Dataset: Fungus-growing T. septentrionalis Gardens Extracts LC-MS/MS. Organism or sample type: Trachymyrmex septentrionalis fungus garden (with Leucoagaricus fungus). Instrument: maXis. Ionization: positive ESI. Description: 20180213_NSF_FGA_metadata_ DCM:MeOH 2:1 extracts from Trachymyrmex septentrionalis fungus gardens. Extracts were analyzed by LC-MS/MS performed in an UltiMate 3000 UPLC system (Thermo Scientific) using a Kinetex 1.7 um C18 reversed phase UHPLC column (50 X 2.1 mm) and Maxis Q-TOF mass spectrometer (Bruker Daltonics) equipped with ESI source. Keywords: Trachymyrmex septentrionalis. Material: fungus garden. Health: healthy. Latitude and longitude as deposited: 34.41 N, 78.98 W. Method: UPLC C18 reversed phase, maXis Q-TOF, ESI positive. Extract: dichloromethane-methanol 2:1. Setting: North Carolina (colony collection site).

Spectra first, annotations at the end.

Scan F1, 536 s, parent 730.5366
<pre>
pk 95.0874 5
pk 96.0800 5 = C6H10N+
pk 109.1027 7
pk 112.1169 4
pk 137.1331 4 = C10H17+
pk 149.1342 4
pk 150.1317 4
pk 179.1799 4 = C13H23+
pk 184.0701 14
pk 201.1250 6
pk 201.1589 4
pk 207.1819 4
pk 249.1373 5
pk 253.2459 7
pk 272.2617 4
pk 277.2729 4
pk 295.1145 4
pk 306.2747 6
pk 309.1490 4 = C20H21O3+
pk 337.2702 8
pk 383.2202 5
pk 407.2515 5
pk 589.5153 100
pk 590.5201 48
pk 591.5251 13
pk 624.4879 6
pk 727.9698 9
pk 730.5264 6
</pre>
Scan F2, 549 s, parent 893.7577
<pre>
pk 163.1115 6 = C11H15O+
pk 165.0908 25 = C10H13O2+
pk 166.0944 3
pk 205.1226 4
pk 219.1404 2
pk 401.3445 2
pk 411.3575 3
pk 429.3719 100 = C29H49O2+
pk 430.3771 26
pk 431.3795 4
</pre>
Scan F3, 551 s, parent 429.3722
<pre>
pk 95.0861 13 = C7H11+
pk 135.0839 15
pk 137.0926 12
pk 144.9146 8
pk 145.0983 15
pk 149.0965 27 = C10H13O+
pk 150.1015 13
pk 159.1148 12
pk 162.0977 8
pk 163.1118 34 = C11H15O+
pk 164.1119 9
pk 165.0916 100 = C10H13O2+
pk 166.0934 12
pk 174.0585 8
pk 175.1112 8 = C12H15O+
pk 176.0798 9
pk 177.0900 45 = C11H13O2+
pk 177.1338 9
pk 191.1047 31
pk 201.1275 9 = C14H17O+
pk 203.1269 11
pk 205.1225 35 = C13H17O2+
pk 219.1366 23 = C14H19O2+
pk 220.1322 8
pk 233.1519 13
pk 245.2254 12 = C18H29+
pk 275.1997 11 = C18H27O2+
pk 427.3142 8
</pre>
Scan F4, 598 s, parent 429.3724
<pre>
pk 107.0851 18 = C8H11+
pk 123.1142 10
pk 135.1160 12 = C10H15+
pk 139.0664 7
pk 139.1091 11
pk 145.0921 14
pk 163.0746 14 = C10H11O2+
pk 163.1111 24 = C11H15O+
pk 165.0647 18
pk 165.0911 100 = C10H13O2+
pk 166.0926 10
pk 175.1156 12
pk 175.1542 10
pk 177.0919 20 = C11H13O2+
pk 177.1257 15
pk 191.1077 21 = C12H15O2+
pk 201.1267 15 = C14H17O+
pk 201.1629 9 = C15H21+
pk 204.1516 11 = C14H20O+•
pk 205.1234 15 = C13H17O2+
pk 219.1322 10
pk 219.1736 6 = C15H23O+
pk 233.1645 8
pk 245.0454 11
pk 300.1099 7
pk 303.2296 15
pk 389.2196 13
pk 427.2916 17
</pre>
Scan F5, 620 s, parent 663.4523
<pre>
pk 178.7965 2
pk 211.0849 2
pk 229.1049 2
pk 383.1301 3
pk 383.1580 3
pk 423.3797 2
pk 438.3031 2
pk 439.2021 23 = C26H32O4P+
pk 440.2088 9
pk 495.1629 4
pk 495.2667 100 = C30H40O4P+
pk 496.2697 29
pk 497.2765 5
pk 551.3274 51 = C34H48O4P+
pk 551.3806 5
pk 552.3374 19 = C34H49O4P+•
pk 553.3445 5
pk 607.3904 35 = C38H56O4P+ loss of C4H8
pk 608.3932 14
pk 609.4123 4
pk 610.4020 2
pk 622.4684 2
pk 663.4561 11 = C42H64O4P+ (precursor)
</pre>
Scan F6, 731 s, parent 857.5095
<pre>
pk 109.1015 3
pk 113.1359 2
pk 133.1043 5
pk 135.1137 3
pk 149.1324 3
pk 152.1491 2
pk 229.1152 3
pk 266.0075 3
pk 267.0350 2
pk 282.9467 3
pk 283.0186 100 = C6H13NaO9P+
pk 284.0188 15 = C11H8O9+•
pk 288.0006 2
pk 311.0829 3
pk 313.2587 3
pk 415.2290 3
pk 575.5025 16
pk 576.4609 2
pk 576.5018 7
pk 577.5150 5
pk 589.5198 3
pk 597.4902 6
pk 598.5037 2
pk 677.6750 3
pk 785.4907 3
pk 789.4769 2
pk 795.5212 4
pk 857.5045 15
</pre>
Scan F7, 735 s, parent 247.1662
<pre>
pk 95.0604 5 = C5H7N2+
pk 107.0611 26 = C6H7N2+
pk 124.0863 100 = C6H10N3+
pk 125.0897 7
pk 147.1075 5
pk 148.0891 19
pk 151.1223 7 = C9H15N2+ loss of C3H4N4
pk 164.0979 4
pk 165.1141 12 = C8H13N4+ loss of C4H6N2
pk 166.1146 7
pk 173.1028 6
pk 174.1114 5
pk 176.1288 7
pk 176.9987 4
pk 177.0939 6
pk 177.1121 5
pk 190.1251 5
pk 191.1272 7
pk 192.1000 5
pk 192.1698 5
pk 199.1379 4
pk 204.1171 5
pk 205.1217 6
pk 205.1441 5 = C11H17N4+ loss of CH2N2
pk 206.1405 4 = C10H16N5+ loss of C2H3N
pk 207.1018 5
pk 228.1786 5
pk 245.1964 9
</pre>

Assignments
F1 (730.5366): The ion is C40H77NO8P+. Class: Glycerophospholipids.
F2 (893.7577): The ion is C58H101O6+.
F3 (429.3722): The ion is C29H49O2+.
F4 (429.3724): The ion is C29H49O2+.
F5 (663.4523): Formula C42H63O4P, ion [M+H]+. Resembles Tris(2,4-di-tert-butylphenyl)phosphate (CC(C)(C)c1ccc(OP(=O)(Oc2ccc(C(C)(C)C)cc2C(C)(C)C)Oc2ccc(C(C)(C)C)cc2C(C)(C)C)c(C(C)(C)C)c1) but not peak for peak; possibly an isomer. (Organic phosphoric acids and derivatives)
F6 (857.5095): Ion C43H79NaO13P+, likely [M+Na]+ of C43H79O13P; structure open. Class: Glycerophospholipids.
F7 (247.1662): The ion is C12H19N6+.
